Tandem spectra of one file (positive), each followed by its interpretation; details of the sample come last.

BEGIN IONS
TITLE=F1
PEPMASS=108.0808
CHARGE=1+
41.0391 11 C3H5+
42.0349 4 C2H4N+
55.0534 1
65.0391 10 C5H5+
66.0456 3
67.0544 19 C5H7+
79.0532 2 C6H7+
80.0486 4 C5H6N+
81.0536 1
81.0674 1
92.0498 7 C6H6N+
92.1240 1
93.0566 3
106.0641 1
108.0806 100 precursor
END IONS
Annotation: [M+H]+ of 2,6-Dimethylpyridine (C7H9N); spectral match. c1cc(C)nc(C)c1. Compound class: Organoheterocyclic compounds > Pyridines and derivatives. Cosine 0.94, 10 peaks. It comes off at 3437 s.

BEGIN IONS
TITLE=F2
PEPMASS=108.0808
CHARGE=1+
41.0395 5 C3H5+
65.0375 10 C5H5+
67.0546 19 C5H7+
68.0492 2
78.0339 6
80.0497 4 C5H6N+
81.0657 1
92.0489 8 C6H6N+
93.0590 4
106.0659 6
108.0804 100 precursor
END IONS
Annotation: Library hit: 2,6-Dimethylpyridine; C7H9N; [M+H]+; Cc1cccc(C)n1. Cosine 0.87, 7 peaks. It comes off at 3439 s.

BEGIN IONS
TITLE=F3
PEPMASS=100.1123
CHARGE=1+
41.0388 7 C3H5+
42.0335 8 C2H4N+
44.0497 100 C2H6N+
55.0539 28 C4H7+
55.9351 3
56.0499 4 C3H6N+
58.0283 29
58.9536 2
67.9338 2
68.0471 3
69.0330 2
70.0645 2
71.9284 10
72.0439 5
72.0801 17 C4H10N+
72.9362 3
83.0857 9 C6H11+
100.1118 34 precursor
END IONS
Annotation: Ion C6H14N+, likely [M+H]+ of C6H13N; structure open. It comes off at 3441 s.
Possible structures for C6H13N [M+H]+ (probability): CC1CCCCN1: 13%; Cyclohexylamine, NC1CCCCC1: 6%; 2,5-dimethylpyrrolidine, CC1CCC(C)N1: 3%; none of these: 78%

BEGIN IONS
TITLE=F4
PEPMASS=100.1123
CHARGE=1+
41.0381 8 C3H5+
43.0521 2
44.0498 100 C2H6N+
55.0173 4
55.0541 32 C4H7+
55.9348 7
57.0694 2
58.0280 33
58.0646 8 C3H8N+
67.9353 5
69.0335 11
70.0632 2
70.9438 2
71.9284 15
72.0809 32 C4H10N+
72.9375 14
83.0847 5 C6H11+
100.1114 40 precursor
END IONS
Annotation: Ion C6H14N+, likely [M+H]+ of C6H13N; structure open. It comes off at 3442 s.
Possible structures for C6H13N [M+H]+ (probability): CC1CCCCN1: 13%; Cyclohexylamine, NC1CCCCC1: 6%; 2,5-dimethylpyrrolidine, CC1CCC(C)N1: 3%; none of these: 78%

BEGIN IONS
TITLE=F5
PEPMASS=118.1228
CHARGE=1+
44.0500 93 C2H6N+
45.0339 54 C2H5O+
46.0652 6 C2H8N+
55.9346 2
58.0653 23 C3H8N+
59.0730 15
67.9353 4
68.9402 2
70.0642 7 C4H8N+
72.0809 100 C4H10N+
72.9309 3
74.0963 42 C4H12N+
85.9449 2
90.0916 1
100.1119 60 C6H14N+
118.1220 33 precursor
END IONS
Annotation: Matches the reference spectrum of N,N-Diethylethanolamine. Formula C6H15NO, ion [M+H]+, structure CCN(CC)CCO. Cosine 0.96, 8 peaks. It comes off at 3447 s.

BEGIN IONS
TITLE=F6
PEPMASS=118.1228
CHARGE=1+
41.0398 2
44.0499 100 C2H6N+
45.0340 61 C2H5O+
46.0653 10 C2H8N+
58.0652 16 C3H8N+
59.0732 19
61.9270 1
68.0476 1
70.0650 5 C4H8N+
72.0809 89 C4H10N+
72.9292 2
74.0967 26 C4H12N+
76.9320 2
85.9377 2
88.0768 1
90.0909 2
100.1120 65 C6H14N+
118.1224 42 precursor
END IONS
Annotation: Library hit: N,N-Diethylethanolamine; C6H15NO; [M+H]+; N(CC)(CC)CCO. Compound class: Organic nitrogen compounds / Organonitrogen compounds. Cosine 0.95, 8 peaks. It comes off at 3449 s.

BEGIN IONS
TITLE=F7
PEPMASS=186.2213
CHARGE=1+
41.0389 12 C3H5+
44.0491 2 C2H6N+
51.9403 2
57.0704 48 C4H9+
64.9757 1
74.0968 24 C4H12N+
86.0961 1
111.0861 1
127.9750 1
128.1449 5
130.1590 57 C8H20N+
139.9820 2
144.1775 1
155.9932 1
186.2210 100 precursor
END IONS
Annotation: The ion is C12H28N+. Likely class: Organonitrogen compounds. It comes off at 3455 s.

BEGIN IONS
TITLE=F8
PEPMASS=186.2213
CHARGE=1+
41.0392 17
57.0703 35 C4H9+
69.9336 1
74.0960 23 C4H12N+
81.9494 2
84.0450 1
86.0969 4 C5H12N+
114.0672 1
116.9633 1
128.1429 2 C8H18N+
130.1586 53 C8H20N+
186.2206 100 precursor
END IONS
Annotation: [M+H]+, C12H27N, CCCCN(CCCC)CCCC, Tributylamine [level 2]. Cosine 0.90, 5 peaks. It comes off at 3457 s.

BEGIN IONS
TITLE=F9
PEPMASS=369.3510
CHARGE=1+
57.0711 19 C4H9+
69.0695 18 C5H9+
71.0858 15 C5H11+
95.0863 24 C7H11+
97.1003 30 C7H13+
109.1018 26 C8H13+
111.1167 16 C8H15+
121.0998 14 C9H13+
123.1174 18 C9H15+
135.1162 17 C10H15+
147.1157 48 C11H15+
149.1314 28 C11H17+
161.1317 32 C12H17+
175.1462 15
189.1618 15
215.1787 19 C16H23+
229.1935 20 C17H25+
369.3502 100 precursor
END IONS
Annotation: The ion is C27H45+. Likely class: Steroids and steroid derivatives. It comes off at 3465 s.

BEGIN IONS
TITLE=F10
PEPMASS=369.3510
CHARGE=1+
57.0695 19 C4H9+
69.0712 17
81.0695 33 C6H9+
95.0850 33 C7H11+
97.1012 21 C7H13+
109.1008 24 C8H13+
121.1008 26 C9H13+
135.1168 23 C10H15+
137.1323 17 C10H17+
147.1161 36 C11H15+
149.1311 16 C11H17+
161.1307 29
175.1471 19 C13H19+
189.1613 19
193.1938 17 C14H25+
203.1792 27 C15H23+
215.1777 16 C16H23+
369.3502 100 precursor
END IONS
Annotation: The ion is C27H45+. Likely class: Steroids and steroid derivatives. It comes off at 3465 s.

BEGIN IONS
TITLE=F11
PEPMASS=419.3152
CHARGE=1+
41.0387 10
43.0544 16 C3H7+
57.0699 83 C4H9+
71.0858 100 C5H11+
81.0691 5
85.1010 47 C6H13+
140.1068 10
149.0229 97 C8H5O3+
150.0267 28
167.0321 4
182.8630 9
239.9018 4
266.9865 2
269.0521 4
274.9320 8
278.8099 3
307.1655 5
317.2832 2
END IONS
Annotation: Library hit: Bis(3,5,5-trimethylhexyl) phthalate; C26H42O4; [M+H]+; CC(CCOC(=O)c1ccccc1C(=O)OCCC(C)CC(C)(C)C)CC(C)(C)C. Ambiguous: Diisononyl phthalate (CC(C)CCCCCCOC(=O)c1ccccc1C(=O)OCCCCCCC(C)C) fits too. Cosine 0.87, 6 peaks. It comes off at 3469 s.

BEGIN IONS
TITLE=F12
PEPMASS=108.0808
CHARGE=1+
41.0389 5 C3H5+
42.0333 2 C2H4N+
63.0011 3
65.0378 16 C5H5+
67.0545 25 C5H7+
67.0860 1
78.0322 1
79.0525 2
80.0500 10 C5H6N+
81.0569 3
91.0534 3
92.0503 6 C6H6N+
93.0585 9
106.0626 2
108.0808 100 precursor
END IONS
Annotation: 2,6-Dimethylpyridine, C7H9N, [M+H]+, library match (level 2). SMILES Cc1cccc(C)n1 Could also be 3,5-Dimethylpyridine (Cc1cncc(C)c1). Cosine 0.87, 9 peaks. It comes off at 3472 s.

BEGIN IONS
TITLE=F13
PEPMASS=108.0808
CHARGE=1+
41.0390 17 C3H5+
42.0336 2 C2H4N+
53.0397 3 C4H5+
65.0380 12 C5H5+
66.0450 2
67.0536 9 C5H7+
77.0384 5 C6H5+
79.0652 1
80.0504 4 C5H6N+
91.0525 1
92.0492 11 C6H6N+
92.0813 1
93.0565 3
108.0808 100 precursor
END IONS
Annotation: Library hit: 2,6-Dimethylpyridine; C7H9N; [M+H]+; Cc1cccc(C)n1. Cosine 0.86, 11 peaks. It comes off at 3474 s.

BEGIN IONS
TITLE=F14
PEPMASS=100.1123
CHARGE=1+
41.0399 4
42.0344 9 C2H4N+
44.0137 7
44.0502 100 C2H6N+
53.0397 4
55.0552 40 C4H7+
55.9341 3
58.0294 49
58.0636 4
67.9350 4
69.0347 4
70.0650 8 C4H8N+
71.9297 20
71.9515 12
72.0808 58 C4H10N+
72.9368 17
82.0645 6
100.1117 44 precursor
END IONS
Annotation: Ion C6H14N+, likely [M+H]+ of C6H13N; structure open. It comes off at 3475 s.
Possible structures for C6H13N [M+H]+ (probability): CC1CCCCN1: 13%; Cyclohexylamine, NC1CCCCC1: 6%; 2,5-dimethylpyrrolidine, CC1CCC(C)N1: 3%; none of these: 78%

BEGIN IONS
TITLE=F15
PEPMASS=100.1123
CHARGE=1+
41.0392 7 C3H5+
42.0351 7 C2H4N+
44.0503 100 C2H6N+
45.0342 3
55.0549 49 C4H7+
56.0509 2
58.0292 13
69.0334 2
70.0657 5 C4H8N+
71.0502 1
71.9297 11
72.0813 18 C4H10N+
72.9371 10
83.0505 2
98.0597 2
100.1124 23 precursor
END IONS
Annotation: Ion C6H14N+, likely [M+H]+ of C6H13N; structure open. It comes off at 3477 s.
Possible structures for C6H13N [M+H]+ (probability): CC1CCCCN1: 13%; Cyclohexylamine, NC1CCCCC1: 6%; 2,5-dimethylpyrrolidine, CC1CCC(C)N1: 3%; none of these: 78%

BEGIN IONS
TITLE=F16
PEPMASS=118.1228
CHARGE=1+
41.0392 2
44.0502 100 C2H6N+
45.0341 44 C2H5O+
46.0662 10 C2H8N+
55.9347 2
58.0657 12 C3H8N+
59.0733 12
59.9306 1
67.9353 2
72.0813 67 C4H10N+
74.0972 19 C4H12N+
88.0756 2
90.0902 2
100.1123 50 C6H14N+
118.1228 35 precursor
END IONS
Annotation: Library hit: N,N-Diethylethanolamine; C6H15NO; [M+H]+; CCN(CC)CCO. (Organonitrogen compounds). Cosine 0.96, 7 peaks. It comes off at 3480 s.

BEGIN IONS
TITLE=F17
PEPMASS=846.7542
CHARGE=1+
93.0696 5 C7H9+
165.1646 5 C12H21+
174.9525 6
226.9436 5
246.2297 7
263.2405 10
547.4706 43 C35H63O4+
548.4769 17
549.4901 100 C35H65O4+
550.4969 12
563.5016 8 C36H67O4+
573.4868 35 C37H65O4+
575.5057 46 C37H67O4+
601.5170 41 C39H69O4+
602.5189 6
797.4835 7
829.7238 11 C53H97O6+
846.7538 44 precursor
END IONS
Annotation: Level 3: TG 50:3 | C53H96O6 | [M+NH4]+. It comes off at 3481 s.

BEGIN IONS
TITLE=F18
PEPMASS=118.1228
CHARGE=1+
42.0338 2
44.0500 100 C2H6N+
45.0340 43 C2H5O+
46.0661 10 C2H8N+
58.0653 17 C3H8N+
59.0727 11
60.0436 1
70.0661 4 C4H8N+
72.0811 68 C4H10N+
72.9372 1
74.0968 21 C4H12N+
85.9377 1
90.0918 2
100.1122 56 C6H14N+
118.1224 28 precursor
END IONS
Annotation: [M+H]+ of N,N-Diethylethanolamine (C6H15NO); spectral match. CCN(CC)CCO. Class: Organic nitrogen compounds / Organonitrogen compounds. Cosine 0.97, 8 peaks. It comes off at 3482 s.

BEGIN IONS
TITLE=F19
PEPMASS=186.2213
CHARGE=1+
41.0387 9 C3H5+
51.9385 2
57.0704 43 C4H9+
58.0272 1
74.0970 22 C4H12N+
84.9310 2
86.0991 1
88.9775 1
96.9365 2
125.9025 1
128.1440 7 C8H18N+
130.1591 71 C8H20N+
130.8285 1
186.2209 100 precursor
END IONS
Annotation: The ion is C12H28N+. Likely class: Organonitrogen compounds. It comes off at 3488 s.

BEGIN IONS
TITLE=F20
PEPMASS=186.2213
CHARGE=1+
41.0388 10 C3H5+
44.0495 4 C2H6N+
51.9390 2
57.0700 37 C4H9+
72.0803 2 C4H10N+
74.0967 17 C4H12N+
84.9365 1
86.0975 2
86.9411 1
93.0556 1
95.9894 2
97.9382 1
108.9650 1
126.9501 1
128.1447 1
130.1585 58 C8H20N+
140.9849 2
186.2209 100 precursor
END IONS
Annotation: The ion is C12H28N+. Likely class: Organonitrogen compounds. It comes off at 3490 s.

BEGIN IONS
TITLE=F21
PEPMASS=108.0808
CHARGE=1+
41.0389 14 C3H5+
42.0346 5 C2H4N+
53.0383 2
53.9391 2
57.9347 2
63.0007 4
65.0384 15 C5H5+
67.0538 17 C5H7+
67.9530 1
80.0491 9 C5H6N+
81.0565 5
91.0501 2
92.0493 11 C6H6N+
93.0572 4
106.0651 2
108.0806 100 precursor
END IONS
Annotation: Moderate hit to 2,6-Dimethylpyridine, Cc1cccc(C)n1; C7H9N as [M+H]+. The formula is firmer than the structure. (Organoheterocyclic compounds > Pyridines and derivatives). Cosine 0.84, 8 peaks. It comes off at 3506 s.

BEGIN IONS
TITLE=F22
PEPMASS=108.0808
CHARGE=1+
40.9175 1
41.0387 6 C3H5+
65.0385 16 C5H5+
66.0468 3
67.0549 42 C5H7+
80.0491 9 C5H6N+
81.0571 5
81.0904 1
91.0390 1
92.0498 17 C6H6N+
93.0566 5
108.0803 100 precursor
END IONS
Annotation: Neutral formula C7H9N ([M+H]+); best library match 2,6-Dimethylpyridine, SMILES Cc1cccc(C)n1. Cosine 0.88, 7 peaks. It comes off at 3510 s.

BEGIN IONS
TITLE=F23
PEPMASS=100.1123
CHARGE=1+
41.0393 21 C3H5+
44.0131 2
44.0498 100 C2H6N+
55.0545 42 C4H7+
55.9351 5
56.0496 6 C3H6N+
58.0291 50
58.0688 8
67.9348 6
68.0491 2
69.0331 20
70.0657 6 C4H8N+
71.9296 8
72.0445 1
72.0813 63 C4H10N+
83.0837 5
98.0587 1
100.1122 24 precursor
END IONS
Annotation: Ion C6H14N+, likely [M+H]+ of C6H13N; structure open. It comes off at 3510 s.
Possible structures for C6H13N [M+H]+ (probability): CC1CCCCN1: 13%; Cyclohexylamine, NC1CCCCC1: 6%; 2,5-dimethylpyrrolidine, CC1CCC(C)N1: 3%; none of these: 78%

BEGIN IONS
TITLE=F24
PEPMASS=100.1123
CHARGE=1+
42.0347 8 C2H4N+
44.0133 4
44.0502 100 C2H6N+
55.0546 21 C4H7+
56.0478 5
58.0298 84
58.0654 14 C3H8N+
69.0323 5
70.0657 4 C4H8N+
71.9299 14
72.0809 64 C4H10N+
72.9378 23
83.0862 4
100.1125 38 precursor
END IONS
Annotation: Ion C6H14N+, likely [M+H]+ of C6H13N; structure open. It comes off at 3512 s.
Possible structures for C6H13N [M+H]+ (probability): CC1CCCCN1: 13%; Cyclohexylamine, NC1CCCCC1: 6%; 2,5-dimethylpyrrolidine, CC1CCC(C)N1: 3%; none of these: 78%

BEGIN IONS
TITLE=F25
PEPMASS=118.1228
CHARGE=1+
44.0502 100 C2H6N+
45.0342 34 C2H5O+
46.0657 13 C2H8N+
58.0659 16 C3H8N+
59.0731 9
67.9357 3
68.9341 2
70.0654 1 C4H8N+
71.9299 2
72.0812 75 C4H10N+
72.9375 2
74.0967 19 C4H12N+
76.9322 2
85.9375 2
100.1124 41 C6H14N+
118.1220 22 precursor
END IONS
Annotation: Level 2: N,N-Diethylethanolamine | C6H15NO | [M+H]+ | CCN(CC)CCO. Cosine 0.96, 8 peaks. It comes off at 3513 s.

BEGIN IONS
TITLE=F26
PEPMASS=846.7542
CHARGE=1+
57.0716 7
81.0697 7 C6H9+
107.0859 6 C8H11+
226.9484 6
263.2336 11
285.2419 6 C17H33O3+
547.4702 48 C35H63O4+
548.4711 8
549.4857 100 C35H65O4+
550.4880 19
573.4857 58 C37H65O4+
574.4819 24 C36H64NO4+
575.5015 48 C37H67O4+
576.5059 9
601.5181 36 C39H69O4+
602.5292 7
829.7249 12 C53H97O6+
846.7522 56 precursor
END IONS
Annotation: The ion is C53H100NO6+. It comes off at 3514 s.

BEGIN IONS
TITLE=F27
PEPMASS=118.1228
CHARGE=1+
42.0336 2
44.0501 100 C2H6N+
45.0341 44 C2H5O+
46.0656 7 C2H8N+
58.0648 22 C3H8N+
59.0733 16
59.9305 2
61.9282 1
67.9340 1
70.0655 3 C4H8N+
72.0813 86 C4H10N+
72.9361 1
74.0964 31 C4H12N+
76.9318 2
85.9400 2
90.0914 2
100.1121 57 C6H14N+
118.1225 29 precursor
END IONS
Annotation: C6H15NO, seen as [M+H]+. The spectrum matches N,N-Diethylethanolamine, CCN(CC)CCO (MSI level 2). Compound class: Organonitrogen compounds. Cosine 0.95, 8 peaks. It comes off at 3515 s.

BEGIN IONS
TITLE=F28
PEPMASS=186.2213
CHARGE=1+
41.0389 15
44.0138 1
55.0194 1
57.0701 37 C4H9+
72.0803 2 C4H10N+
74.0965 16 C4H12N+
81.9491 1
86.0935 1
127.9558 1
128.1431 7 C8H18N+
130.1587 64 C8H20N+
186.2204 100 precursor
END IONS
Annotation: [M+H]+ of Tributylamine (C12H27N); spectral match. C(CCC)N(CCCC)CCCC. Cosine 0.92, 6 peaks. It comes off at 3521 s.

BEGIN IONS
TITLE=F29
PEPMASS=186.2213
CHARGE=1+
41.0389 14 C3H5+
44.0495 1
51.9401 1
57.0698 39 C4H9+
72.0826 2
74.0966 22 C4H12N+
84.9360 1
86.0970 1
128.1419 4
130.1592 46 C8H20N+
131.0296 1
186.2211 100 precursor
END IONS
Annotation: The ion is C12H28N+. Likely class: Organonitrogen compounds. It comes off at 3523 s.

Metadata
Organism: Homo sapiens
Acquired on: 6545 Q-TOF LC/MS
Dataset: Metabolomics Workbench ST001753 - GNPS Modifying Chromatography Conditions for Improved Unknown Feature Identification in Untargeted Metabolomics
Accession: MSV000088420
